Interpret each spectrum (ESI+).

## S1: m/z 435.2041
strong (>30%): 94.9955 95.0565 112.0233 113.0074 119.0588 [C5H8N2Na+] 125.0203 137.0714 [C7H9N2O+] 155.0841 165.0685 [C6H14O3P+] 289.1162 294.1318 401.1489 418.1750 [C20H30NNaO5P+ (NH3 lost)] 435.2036 [precursor]
medium (5-30%): 109.0740 [C4H10N2Na+] 183.0814 [C13H11O+] 259.0912 276.1198 295.1347 307.1300 357.1575 419.1779
Call: Formula C20H33N2O5P ([M+Na]+), rings plus double bonds: 6. No structure assigned. Eluted at 130 s.

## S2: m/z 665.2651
strong (>30%): 647.2543 [C27H36FN10O6S+ (H2O lost)] 648.2562
medium (5-30%): 125.0205 184.1132 [C10H15FNO+] 207.0333 [C8H7N4OS+] 224.0611 295.1179 306.1441 312.1457 347.0760 348.0711 378.1702 406.1653 424.1773 429.0834 447.0947 470.1753 530.2102 547.2335 629.2447 [C27H34FN10O5S+ (2 H2O lost)] 630.2310 649.2587
Call: C27H38FN10O7S+ fits the precursor and fragments; [M+H]+ of C27H37FN10O7S. Structure not assigned. Eluted at 158 s.

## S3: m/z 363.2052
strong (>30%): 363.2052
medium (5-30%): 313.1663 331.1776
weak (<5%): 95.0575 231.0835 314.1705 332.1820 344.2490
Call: No annotation. Eluted at 284 s.

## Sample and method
Species: Clitocybe fragrans
Mass spectrometer: impact HD
Extract: methanol
Material: mushroom fruiting body tissue
Setting: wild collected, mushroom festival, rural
Dataset: Mount Pisgah Mushrooms 2019 Samples
Keywords: Mushrooms, Mount Pisgah
